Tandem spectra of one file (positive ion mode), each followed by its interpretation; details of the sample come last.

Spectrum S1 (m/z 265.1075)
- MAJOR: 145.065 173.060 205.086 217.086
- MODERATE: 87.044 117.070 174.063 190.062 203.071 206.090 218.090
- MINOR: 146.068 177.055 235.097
Main product ions: 217.086 C13H13O3+, 205.086 C12H13O3+, 173.060 C11H9O2+. Ion formula C14H17O5+; adduct and structure open. Observed at 3.2 min.

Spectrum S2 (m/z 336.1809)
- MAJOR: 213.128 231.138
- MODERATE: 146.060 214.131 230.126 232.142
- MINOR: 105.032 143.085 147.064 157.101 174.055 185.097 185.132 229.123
Fragments: 231.138 C15H19O2+, 213.128 C15H17O+, 146.060 C9H8NO+. Ion formula C18H26NO5+; adduct and structure open. Observed at 3.2 min.

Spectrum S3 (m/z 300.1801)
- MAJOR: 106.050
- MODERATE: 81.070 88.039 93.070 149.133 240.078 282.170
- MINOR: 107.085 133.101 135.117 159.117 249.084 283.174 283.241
Peaks explained: 282.170 C15H24NO4+, 106.050 C3H8NO3+, 88.039 C3H6NO2+, 81.070 C6H9+. Ion formula C15H26NO5+; adduct and structure open. Observed at 3.2 min.

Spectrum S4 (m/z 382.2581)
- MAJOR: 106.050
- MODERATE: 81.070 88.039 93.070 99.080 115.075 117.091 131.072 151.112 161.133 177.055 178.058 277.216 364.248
Peaks explained: 364.248 C21H34NO4+, 177.055 C10H9O3+, 106.050 C3H8NO3+. Ion C21H36NO5+, likely [M+H]+ of C21H35NO5; structure open. Likely class: Carboxylic acids and derivatives. Observed at 3.2 min.

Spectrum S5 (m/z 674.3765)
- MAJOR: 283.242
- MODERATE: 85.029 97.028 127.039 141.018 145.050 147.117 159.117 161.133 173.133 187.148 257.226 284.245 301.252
Main product ions: 283.242 C21H31+, 141.018 C6H5O4+. Ion C33H56NO13+, likely [M+NH4]+ of C33H52O13; structure open. Likely class: Steroids and steroid derivatives. Observed at 3.3 min.

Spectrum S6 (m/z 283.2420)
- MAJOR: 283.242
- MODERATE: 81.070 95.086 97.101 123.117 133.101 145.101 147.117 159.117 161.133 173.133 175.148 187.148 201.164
Main product ions: 187.148 C14H19+, 173.133 C13H17+, 159.117 C12H15+. Ion formula C21H31+; adduct and structure open. Observed at 3.3 min.
Ranked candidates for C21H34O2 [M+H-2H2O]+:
  C=CC1CCC2C3C(O)CC4CC(O)CCC4(C)C3CCC12C: 15%
  C=CC1CCC2C3CCC4CC(O)CCC4(C)C3CC(O)C12C: 9%
  other: 76%

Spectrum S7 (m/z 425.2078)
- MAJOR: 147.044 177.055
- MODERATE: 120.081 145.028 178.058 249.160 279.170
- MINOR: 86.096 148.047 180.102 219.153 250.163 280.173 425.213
Ion C24H29N2O5+, likely [M+H]+ of C24H28N2O5; structure open. Likely class: Cinnamic acids and derivatives. Observed at 3.3 min.
Ranked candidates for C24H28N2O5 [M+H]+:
  COc1cc(C=CC(=O)NCCCCCNC(=O)C=Cc2ccc(O)cc2)ccc1O (in silico): 22%
  other: 78%

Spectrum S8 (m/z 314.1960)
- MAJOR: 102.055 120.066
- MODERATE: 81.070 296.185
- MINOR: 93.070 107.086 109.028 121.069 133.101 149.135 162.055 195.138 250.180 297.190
Assigned ions: 296.185 C16H26NO4+, 120.066 C4H10NO3+, 102.055 C4H8NO2+. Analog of FA 11:1 amide of threonine; mass difference +27.9949, +CO. That gives C16H27NO5 ([M+H]+). The link is tentative. Observed at 3.3 min.

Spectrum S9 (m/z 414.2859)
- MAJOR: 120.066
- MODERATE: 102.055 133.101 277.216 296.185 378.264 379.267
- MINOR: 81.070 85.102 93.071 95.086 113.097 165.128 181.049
Assigned ions: 120.066 C4H10NO3+, 102.055 C4H8NO2+. Ion C22H40NO6+, likely [M+H]+ of C22H39NO6; structure open. Observed at 3.3 min.

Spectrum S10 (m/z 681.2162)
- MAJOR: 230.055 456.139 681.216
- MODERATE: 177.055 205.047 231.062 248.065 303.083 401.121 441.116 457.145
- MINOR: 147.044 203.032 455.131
Assigned ions: 457.145 C22H26NaO9+, 231.062 C11H12NaO4+, 205.047 C9H10NaO4+. Ion C33H38NaO14+, likely [M+Na]+ of C33H38O14; structure open. Observed at 3.4 min.

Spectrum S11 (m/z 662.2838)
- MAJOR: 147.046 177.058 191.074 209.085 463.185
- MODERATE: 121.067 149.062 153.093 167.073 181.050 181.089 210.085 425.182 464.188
Fragments: 425.182 C21H29O9+, 181.050 C9H9O4+. Ion formula C33H44NO13+; adduct and structure open. Observed at 3.4 min.

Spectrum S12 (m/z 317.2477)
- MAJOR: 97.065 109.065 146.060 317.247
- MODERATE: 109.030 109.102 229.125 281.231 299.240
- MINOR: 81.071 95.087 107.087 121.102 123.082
Main product ions: 109.102 C8H13+, 109.065 C7H9O+, 97.065 C6H9O+, 81.071 C6H9+. Ion C21H33O2+, likely [M+H]+ of C21H32O2; structure open. Observed at 3.4 min.
Ranked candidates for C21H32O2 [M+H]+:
  20-hydroxypregn-4-en-3-one, CC(O)C1CCC2C3CCC4=CC(=O)CCC4(C)C3CCC12C: 5%
  Calusterone, CC1CC2=CC(=O)CCC2(C)C2CCC3(C)C(CCC3(C)O)C12: 5%
  other: 90%

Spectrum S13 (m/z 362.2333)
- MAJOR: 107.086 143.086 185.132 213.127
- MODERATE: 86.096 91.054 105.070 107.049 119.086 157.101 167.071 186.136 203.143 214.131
Assigned ions: 213.127 C15H17O+, 185.132 C14H17+, 143.086 C11H11+, 107.086 C8H11+, 107.049 C7H7O+, 86.096 C5H12N+. Ion formula C21H32NO4+; adduct and structure open. Observed at 3.5 min.

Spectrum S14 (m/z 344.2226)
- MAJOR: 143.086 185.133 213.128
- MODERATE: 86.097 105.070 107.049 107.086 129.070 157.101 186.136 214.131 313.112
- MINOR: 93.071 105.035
Fragments: 213.128 C15H17O+, 185.133 C14H17+, 157.101 C12H13+, 143.086 C11H11+, 107.086 C8H11+, 107.049 C7H7O+. Ion formula C21H30NO3+; adduct and structure open. Observed at 3.5 min.

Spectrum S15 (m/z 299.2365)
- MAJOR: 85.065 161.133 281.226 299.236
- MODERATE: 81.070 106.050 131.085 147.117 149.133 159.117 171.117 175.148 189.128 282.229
Main product ions: 281.226 C21H29+, 161.133 C12H17+, 85.065 C5H9O+. Ion formula C21H31O+; adduct and structure open. Likely class: Steroids and steroid derivatives. Observed at 3.6 min.

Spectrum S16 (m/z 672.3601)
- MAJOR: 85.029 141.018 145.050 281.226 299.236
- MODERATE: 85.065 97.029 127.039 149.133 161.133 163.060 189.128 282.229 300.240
Assigned ions: 299.236 C21H31O+, 281.226 C21H29+, 145.050 C6H9O4+, 141.018 C6H5O4+, 127.039 C6H7O3+, 85.029 C4H5O2+. Ion C33H54NO13+, likely [M+NH4]+ of C33H50O13; structure open. Likely class: Steroids and steroid derivatives. Observed at 3.6 min.

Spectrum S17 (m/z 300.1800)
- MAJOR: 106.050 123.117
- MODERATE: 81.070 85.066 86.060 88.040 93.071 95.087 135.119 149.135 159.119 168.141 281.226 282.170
Fragments: 282.170 C15H24NO4+, 123.117 C9H15+, 106.050 C3H8NO3+. Ion formula C15H26NO5+; adduct and structure open. Observed at 3.6 min.

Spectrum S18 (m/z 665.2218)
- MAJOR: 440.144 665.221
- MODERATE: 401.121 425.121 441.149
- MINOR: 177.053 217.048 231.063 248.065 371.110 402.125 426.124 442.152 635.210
Main product ions: 425.121 C21H22NaO8+, 401.121 C19H22NaO8+. Ion C33H38NaO13+, likely [M+Na]+ of C33H38O13; structure open. Likely class: Furanoid lignans. Observed at 3.6 min.
Ranked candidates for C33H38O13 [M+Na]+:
  HDPP-syringaresinol, COc1cc(C(=O)C(CO)Oc2c(OC)cc(C3OCC4C(c5cc(OC)c(O)c(OC)c5)OCC34)cc2OC)cc(OC)c1O (in silico): 23%
  other: 77%

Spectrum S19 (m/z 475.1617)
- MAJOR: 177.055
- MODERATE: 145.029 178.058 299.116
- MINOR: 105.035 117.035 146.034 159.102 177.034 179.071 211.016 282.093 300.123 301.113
Peaks explained: 300.123 C17H18NO4+, 299.116 C14H20ClN2O3+, 211.016 C10H8ClO3+, 177.055 C10H9O3+, 145.029 C9H5O2+. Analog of Diferuloyl putrescine (COc1cc(C=CC(=O)NCCCCNC(=O)C=Cc2ccc(O)c(OC)c2)ccc1O); mass difference +33.9610, +Cl -H. That gives C24H27ClN2O6 ([M+H]+). Treat the relationship as a lead only. Observed at 3.6 min.

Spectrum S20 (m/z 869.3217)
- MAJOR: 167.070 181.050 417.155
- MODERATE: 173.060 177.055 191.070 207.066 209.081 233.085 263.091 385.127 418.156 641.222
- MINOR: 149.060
Assigned ions: 417.155 C22H25O8+, 191.070 C11H11O3+, 181.050 C9H9O4+, 167.070 C9H11O3+. Ion formula C44H53O18+; adduct and structure open. Observed at 3.7 min.

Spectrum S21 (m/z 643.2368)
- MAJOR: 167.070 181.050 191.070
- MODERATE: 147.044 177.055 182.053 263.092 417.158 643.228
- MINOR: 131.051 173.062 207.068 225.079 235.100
Assigned ions: 191.070 C11H11O3+, 181.050 C9H9O4+, 167.070 C9H11O3+. [M+H]+ of HDPP-syringaresinol (C33H38O13); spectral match. COc1cc(C(=O)C(CO)Oc2c(OC)cc(C3OCC4C(c5cc(OC)c(O)c(OC)c5)OCC34)cc2OC)cc(OC)c1O. Observed at 3.7 min.

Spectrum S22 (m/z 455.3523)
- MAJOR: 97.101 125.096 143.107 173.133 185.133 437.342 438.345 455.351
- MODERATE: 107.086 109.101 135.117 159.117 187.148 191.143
Fragment formulas: 437.342 C30H45O2+, 185.133 C14H17+, 173.133 C13H17+, 143.107 C8H15O2+, 125.096 C8H13O+, 97.101 C7H13+. Ion formula C30H47O3+; adduct and structure open. Observed at 3.8 min.

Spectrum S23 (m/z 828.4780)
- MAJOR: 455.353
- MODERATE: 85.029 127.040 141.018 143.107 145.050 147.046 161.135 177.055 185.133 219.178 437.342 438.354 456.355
Assigned ions: 455.353 C30H47O3+, 437.342 C30H45O2+, 185.133 C14H17+, 145.050 C6H9O4+, 141.018 C6H5O4+, 85.029 C4H5O2+. Ion C42H70NO15+, likely [M+NH4]+ of C42H66O15; structure open. Observed at 3.9 min.

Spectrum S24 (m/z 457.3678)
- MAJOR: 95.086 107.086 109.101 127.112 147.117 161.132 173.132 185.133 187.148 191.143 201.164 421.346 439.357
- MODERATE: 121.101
Peaks explained: 439.357 C30H47O2+, 127.112 C8H15O+. Ion formula C30H49O3+; adduct and structure open. Observed at 3.9 min.

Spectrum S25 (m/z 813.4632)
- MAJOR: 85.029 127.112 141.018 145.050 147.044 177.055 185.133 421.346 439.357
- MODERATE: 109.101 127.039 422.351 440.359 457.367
Assigned ions: 439.357 C30H47O2+, 421.346 C30H45O+, 185.133 C14H17+, 177.055 C10H9O3+, 147.044 C9H7O2+, 85.029 C4H5O2+. Ion C42H69O15+, likely [M+H]+ of C42H68O15; structure open. Likely class: Steroids and steroid derivatives. Observed at 3.9 min.

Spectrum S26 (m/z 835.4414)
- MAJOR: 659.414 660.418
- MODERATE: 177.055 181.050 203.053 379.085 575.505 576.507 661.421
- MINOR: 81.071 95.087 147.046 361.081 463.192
Assigned ions: 203.053 C6H12NaO6+, 177.055 C10H9O3+. Ion C42H68NaO15+, likely [M+Na]+ of C42H68O15; structure open. Observed at 3.9 min.

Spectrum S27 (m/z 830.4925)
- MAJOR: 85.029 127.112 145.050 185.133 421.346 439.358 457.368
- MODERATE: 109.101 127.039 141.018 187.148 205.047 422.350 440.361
Fragment formulas: 439.358 C30H47O2+, 421.346 C30H45O+. Ion C42H72NO15+, likely [M+NH4]+ of C42H68O15; structure open. Likely class: Steroids and steroid derivatives. Observed at 4.0 min.

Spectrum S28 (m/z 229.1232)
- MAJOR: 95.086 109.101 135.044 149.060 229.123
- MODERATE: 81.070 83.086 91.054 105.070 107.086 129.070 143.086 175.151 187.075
Fragment formulas: 149.060 C9H9O2+, 135.044 C8H7O2+, 109.101 C8H13+. Ion formula C15H17O2+; adduct and structure open. Observed at 4.1 min.

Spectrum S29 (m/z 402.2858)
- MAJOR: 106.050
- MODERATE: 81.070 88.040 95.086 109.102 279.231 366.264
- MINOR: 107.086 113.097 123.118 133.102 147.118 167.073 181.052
Fragments: 279.231 C18H31O2+, 106.050 C3H8NO3+, 95.086 C7H11+, 81.070 C6H9+. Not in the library, but it fragments like FA 18:2 amide of serine offset by +34.0055 = +H2O2. So [M+H]+ of C21H39NO6. Treat the relationship as a lead only. Observed at 4.1 min.

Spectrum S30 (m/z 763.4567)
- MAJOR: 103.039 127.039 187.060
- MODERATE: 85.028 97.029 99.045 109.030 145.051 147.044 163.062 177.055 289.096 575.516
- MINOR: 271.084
Fragment formulas: 187.060 C8H11O5+, 127.039 C6H7O3+, 103.039 C4H7O3+. Ion formula C42H67O12+; adduct and structure open. Observed at 4.2 min.

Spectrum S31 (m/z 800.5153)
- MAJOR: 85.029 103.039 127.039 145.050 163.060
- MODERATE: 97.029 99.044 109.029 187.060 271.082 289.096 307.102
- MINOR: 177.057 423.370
Fragments: 163.060 C6H11O5+, 145.050 C6H9O4+, 127.039 C6H7O3+, 103.039 C4H7O3+. Ion C42H74NO13+, likely [M+NH4]+ of C42H70O13; structure open. Observed at 4.3 min.

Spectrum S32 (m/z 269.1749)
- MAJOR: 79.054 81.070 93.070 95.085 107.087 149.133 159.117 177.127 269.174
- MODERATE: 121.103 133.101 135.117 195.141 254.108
Fragments: 159.117 C12H15+, 149.133 C11H17+, 95.085 C7H11+, 93.070 C7H9+, 81.070 C6H9+, 79.054 C6H7+. Ion formula C15H25O4+; adduct and structure open. Observed at 4.6 min.

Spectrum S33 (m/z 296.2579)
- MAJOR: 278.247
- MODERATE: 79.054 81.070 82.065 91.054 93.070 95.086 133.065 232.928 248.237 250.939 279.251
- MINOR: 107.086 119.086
Assigned ions: 278.247 C18H32NO+, 133.065 C9H9O+, 93.070 C7H9+. Ion formula C18H34NO2+; adduct and structure open. Observed at 4.6 min.

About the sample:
Organism: Zea mays with Bacillus subtilis
Instrument: Q-Exactive
Preparation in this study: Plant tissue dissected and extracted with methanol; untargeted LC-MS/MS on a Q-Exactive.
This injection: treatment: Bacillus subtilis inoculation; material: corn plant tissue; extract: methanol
Study: Corn-Bacillus Interaction V
MassIVE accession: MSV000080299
